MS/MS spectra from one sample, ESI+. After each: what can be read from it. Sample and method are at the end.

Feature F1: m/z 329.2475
mz = 145.1008 height = 999
mz = 147.1162 height = 741 assignment = C11H15+ (loss of C11H18O2)
mz = 149.1325 height = 349 assignment = C11H17+ (loss of C11H16O2)
mz = 157.1006 height = 388
mz = 159.1160 height = 764 assignment = C12H15+ (loss of C10H18O2)
mz = 161.1311 height = 577 assignment = C12H17+ (loss of C10H16O2)
mz = 173.1318 height = 603 assignment = C13H17+ (loss of C9H16O2)
mz = 187.1468 height = 371 assignment = C14H19+ (loss of C8H14O2)
mz = 201.1635 height = 393 assignment = C15H21+ (loss of C7H12O2)
mz = 329.2476 height = 894 assignment = C22H33O2+ precursor
Interpretation: Composition C22H33O2+; not identified further. Observed at 4.2 min.

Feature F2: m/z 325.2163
mz = 145.0997 height = 776
mz = 155.0850 height = 835 assignment = C12H11+ (loss of C10H18O2)
mz = 157.1005 height = 999
mz = 159.1159 height = 508 assignment = C12H15+ (loss of C10H14O2)
mz = 169.1008 height = 970 assignment = C13H13+ (loss of C9H16O2)
mz = 171.1160 height = 547 assignment = C13H15+ (loss of C9H14O2)
mz = 181.0994 height = 517 assignment = C14H13+ (loss of C8H16O2)
mz = 183.1163 height = 667 assignment = C14H15+ (loss of C8H14O2)
mz = 185.1316 height = 440 assignment = C14H17+ (loss of C8H12O2)
mz = 195.1169 height = 415 assignment = C15H15+ (loss of C7H14O2)
Interpretation: Composition C22H29O2+; not identified further. Observed at 3.0 min.

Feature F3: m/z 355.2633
mz = 145.0996 height = 407
mz = 157.1001 height = 367
mz = 159.1168 height = 379 assignment = C12H15+ (loss of C12H20O2)
mz = 161.1318 height = 292 assignment = C12H17+ (loss of C12H18O2)
mz = 171.1151 height = 228 assignment = C13H15+ (loss of C11H20O2)
mz = 185.1319 height = 316 assignment = C14H17+ (loss of C10H18O2)
mz = 199.1467 height = 326 assignment = C15H19+ (loss of C9H16O2)
mz = 211.1476 height = 276 assignment = C16H19+ (loss of C8H16O2)
mz = 213.1636 height = 333 assignment = C16H21+ (loss of C8H14O2)
mz = 355.2632 height = 999 assignment = C24H35O2+ precursor
Interpretation: Composition C24H35O2+; not identified further. Observed at 1.0 min.

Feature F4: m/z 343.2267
mz = 145.1001 height = 984
mz = 152.0614 height = 451 assignment = C12H8+•
mz = 155.0845 height = 940 assignment = C12H11+ (loss of C10H20O3)
mz = 157.1004 height = 999
mz = 159.1164 height = 480 assignment = C12H15+ (loss of C10H16O3)
mz = 167.0847 height = 662 assignment = C13H11+ (loss of C9H20O3)
mz = 169.1003 height = 872 assignment = C13H13+ (loss of C9H18O3)
mz = 171.1162 height = 557 assignment = C13H15+ (loss of C9H16O3)
mz = 181.1001 height = 502 assignment = C14H13+ (loss of C8H18O3)
mz = 341.0932 height = 938
Interpretation: Composition C22H31O3+; not identified further. Observed at 2.8 min.

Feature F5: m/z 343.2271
mz = 145.1002 height = 999
mz = 155.0841 height = 752 assignment = C12H11+ (loss of C10H20O3)
mz = 157.0997 height = 630
mz = 159.1156 height = 487 assignment = C12H15+ (loss of C10H16O3)
mz = 167.0835 height = 656
mz = 169.1001 height = 977 assignment = C13H13+ (loss of C9H18O3)
mz = 171.1161 height = 703 assignment = C13H15+ (loss of C9H16O3)
mz = 183.1177 height = 460
mz = 185.1321 height = 531 assignment = C14H17+ (loss of C8H14O3)
mz = 195.1153 height = 566 assignment = C15H15+ (loss of C7H16O3)
Interpretation: Composition C22H31O3+; not identified further. Observed at 2.9 min.

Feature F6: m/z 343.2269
mz = 145.1002 height = 777
mz = 147.1159 height = 441 assignment = C11H15+ (loss of C11H16O3)
mz = 155.0849 height = 641 assignment = C12H11+ (loss of C10H20O3)
mz = 157.1002 height = 793
mz = 159.1162 height = 471 assignment = C12H15+ (loss of C10H16O3)
mz = 163.0750 height = 603 assignment = C10H11O2+ (loss of C12H20O)
mz = 169.1006 height = 512 assignment = C13H13+ (loss of C9H18O3)
mz = 171.1159 height = 606 assignment = C13H15+ (loss of C9H16O3)
mz = 185.1312 height = 406 assignment = C14H17+ (loss of C8H14O3)
mz = 227.1794 height = 999 assignment = C17H23+ (loss of C5H8O3)
Interpretation: Composition C22H31O3+; not identified further. Observed at 3.4 min.

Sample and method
Mass spectrometer: maXis
Method: LC-MS/MS, maXis Q-ToF, positive mode
Material: synthetic acyl ester mixture with fatty acid C22:6
Run type: standard
Study: Synthetic mixtures of acyl esters
Tags: acyl esters, lipid
MassIVE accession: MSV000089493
